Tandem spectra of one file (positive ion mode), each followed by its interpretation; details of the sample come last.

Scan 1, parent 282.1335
81.0706 (22) (C6H9+),
115.0392 (31) (C5H7O3+),
176.1077 (24) (C11H14NO+),
204.1021 (54) (C12H14NO2+ loss of C2H6O3),
222.1125 (73) (C12H16NO3+ loss of C2H4O2),
232.0975 (24) (C13H14NO3+ loss of CH6O2),
236.1284 (16) (C13H18NO3+ loss of CH2O2),
250.1074 (100) (C13H16NO4+ loss of CH4O),
264.1235 (24) (C14H18NO4+ loss of H2O),
282.1341 (20) (precursor)
Call: Ion formula C14H20NO5+; adduct and structure open. It comes off at 600 s.

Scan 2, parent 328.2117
135.1169 (11) (C10H15+),
149.0963 (23) (C10H13O+),
163.1113 (6) (C11H15O+),
181.1223 (35) (C11H17O2+),
191.1069 (22),
209.1167 (8),
265.1798 (34) (C16H25O3+ loss of CH5NO2),
283.1905 (100) (C16H27O4+ loss of CH3NO),
310.3085 (6),
311.1861 (53) (C17H27O5+ loss of NH3)
Call: Ion C17H30NO5+, likely [M+NH4]+ of C17H26O5; structure open. It comes off at 601 s.

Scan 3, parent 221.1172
119.0857 (10) (C9H11+),
133.1011 (11) (C10H13+ loss of C3H4O3),
147.0441 (100) (C9H7O2+ loss of C4H10O),
161.0962 (17) (C11H13O+ loss of C2H4O2),
165.0547 (51) (C9H9O3+ loss of C4H8),
175.1482 (14),
189.0909 (10) (C12H13O2+ loss of CH4O),
203.1064 (19) (C13H15O2+ loss of H2O),
203.1430 (14),
221.1176 (22) (precursor)
Call: Ion formula C13H17O3+; adduct and structure open. It comes off at 601 s.

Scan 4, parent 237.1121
81.0705 (9) (C6H9+),
95.0863 (9) (C7H11+),
121.1014 (12) (C9H13+),
149.0234 (50) (C8H5O3+ loss of C5H12O),
149.0961 (13) (C10H13O+ loss of C3H4O3),
153.0548 (11) (C8H9O3+ loss of C5H8O),
163.0391 (100) (C9H7O3+ loss of C4H10O),
181.0496 (9) (C9H9O4+ loss of C4H8),
191.1065 (16) (C12H15O2+ loss of CH2O2),
209.1172 (28) (C12H17O3+ loss of CO)
Call: Ion formula C13H17O4+; adduct and structure open. Likely class: Benzene and substituted derivatives. It comes off at 610 s.

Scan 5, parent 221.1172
125.0597 (8) (C7H9O2+ loss of C6H8O),
133.1011 (5) (C10H13+ loss of C3H4O3),
137.0595 (41) (C8H9O2+ loss of C5H8O),
151.1115 (9) (C10H15O+ loss of C3H2O2),
161.0958 (7) (C11H13O+ loss of C2H4O2),
165.0544 (41) (C9H9O3+ loss of C4H8),
175.1115 (8) (C12H15O+ loss of CH2O2),
179.1063 (6) (C11H15O2+ loss of C2H2O),
193.1220 (28) (C12H17O2+ loss of CO),
221.1168 (100) (precursor)
Call: Ion formula C13H17O3+; adduct and structure open. It comes off at 610 s.

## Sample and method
Source given for the study: environmental samples
Acquired on: Q Exactive
Preparation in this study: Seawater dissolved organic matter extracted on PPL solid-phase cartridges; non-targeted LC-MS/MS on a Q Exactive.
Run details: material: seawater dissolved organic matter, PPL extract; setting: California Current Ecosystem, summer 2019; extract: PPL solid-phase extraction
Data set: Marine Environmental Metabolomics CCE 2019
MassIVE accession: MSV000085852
